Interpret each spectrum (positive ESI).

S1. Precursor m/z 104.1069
104.1069 1.000 C5H14NO+ precursor; 87.0997 0.019; 87.0804 0.062 C5H11O+ loss of NH3; 87.0440 0.024; 86.0964 0.188 C5H12N+ loss of H2O; 85.0841 0.016; 70.0735 0.020; 69.0701 0.310 C5H9+ loss of H2O + NH3; 60.0812 0.156 C3H10N+ loss of C2H4O; 58.0655 0.241 C3H8N+ loss of C2H6O
Annotation: The ion is C5H14NO+. (p = 1.00). RT = 0.3 min

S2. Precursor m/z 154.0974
154.0974 0.376 C7H12N3O+ precursor; 137.0711 0.308 C7H9N2O+ loss of NH3; 136.0871 0.225 C7H10N3+ loss of H2O; 112.0869 0.281 C5H10N3+ loss of C2H2O; 96.0636 0.057; 95.0603 1.000 C5H7N2+ loss of C2H5NO
Annotation: N-Acetylhistamine, CC(=O)NCCc1c[nH]cn1; C7H11N3O, [M+H]+. No standard was run. (p = 0.92). RT = 0.3 min.
Ranked candidates for C7H11N3O [M+H]+: N-Acetylhistamine, CC(=O)NCCc1c[nH]cn1: 92%; none of these: 8%

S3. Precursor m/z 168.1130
168.1130 0.526 C8H14N3O+ precursor; 152.0706 0.275; 150.1026 0.262 C8H12N3+ loss of H2O; 150.0550 0.144; 146.0299 0.066; 128.0193 0.076; 112.0869 0.354 C5H10N3+ loss of C3H4O; 109.0760 0.130 C6H9N2+ loss of C2H5NO; 96.0443 0.061 C5H6NO+ loss of C3H8N2; 95.0603 1.000 C5H7N2+ loss of C3H7NO
Annotation: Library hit: c1[nH]cnc1CCNC(=O)CC; C8H13N3O; [M+H]+. RT = 0.3 min

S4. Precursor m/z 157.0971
157.0971 0.765 C7H13N2O2+ precursor; 142.1228 0.110; 139.0868 1.000 C7H11N2O+ loss of H2O; 125.0026 0.269; 106.9920 0.250; 97.0076 0.107; 95.0603 0.182 C5H7N2+ loss of C2H6O2; 86.0964 0.198 C5H12N+ loss of C2HNO2; 83.0604 0.159 C4H7N2+ loss of C3H6O2; 81.0448 0.276 C4H5N2+ loss of C3H8O2
Annotation: The ion is C7H13N2O2+. (p = 1.00). RT = 0.3 min

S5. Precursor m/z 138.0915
138.0916 0.155 C8H12NO+ precursor; 122.0681 0.097; 121.0648 1.000 C8H9O+ loss of NH3; 121.0397 0.164; 111.9684 0.042; 95.0603 0.105; 93.0698 0.059 C7H9+ loss of CH3NO
Annotation: The ion is C8H12NO+. (p = 1.00). RT = 0.3 min

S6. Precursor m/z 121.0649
121.0649 1.000 C8H9O+ precursor; 103.0542 0.272 C8H7+ loss of H2O; 95.0491 0.109 C6H7O+ loss of C2H2; 93.0698 0.372 C7H9+ loss of CO; 91.0541 0.213 C7H7+ loss of CH2O; 88.0231 0.031; 85.0648 0.037; 81.0447 0.032; 79.0180 0.069 C5H3O+ loss of C3H6; 72.0810 0.040
Annotation: The ion is C8H9O+. (p = 1.00) Possibly an in-source product of S5. RT = 0.3 min

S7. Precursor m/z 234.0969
234.0983 0.626 C9H16NO6+ precursor; 216.1229 0.294; 216.0865 1.000 C9H14NO5+ loss of H2O; 188.0916 0.196 C8H14NO4+ loss of CH2O2; 170.0812 0.288 C8H12NO3+ loss of CH2O2 + H2O; 130.0501 0.182 C5H8NO3+ loss of C4H8O3; 128.0709 0.177 C6H10NO2+ loss of C3H6O4; 114.0550 0.171 C5H8NO2+ loss of C4H8O4; 84.0444 0.424 C4H6NO+ loss of C5H10O5; 70.0654 0.238 C4H8N+ loss of C5H8O6
Annotation: Ion C9H16NO6+, likely [M+H]+ of C9H15NO6; structure open. (p = 0.86). RT = 0.3 min

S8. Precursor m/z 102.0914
102.0914 1.000 C5H12NO+ precursor; 97.0076 0.323; 86.0965 0.647; 86.0601 0.461 C4H8NO+ loss of CH4; 84.9598 0.268; 84.0808 0.881 C5H10N+ loss of H2O; 79.0180 0.334; 74.0966 0.367 C4H12N+ loss of CO; 58.0655 0.230 C3H8N+ loss of C2H4O; 56.9652 0.571
Annotation: The ion is C5H12NO+. Possibly formed in the source. (p = 0.99). RT = 0.3 min

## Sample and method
Species: Homo sapiens
Mass spectrometer: Q Exactive
Sample: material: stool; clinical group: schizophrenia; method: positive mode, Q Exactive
Study: Schizophrenia and aging study
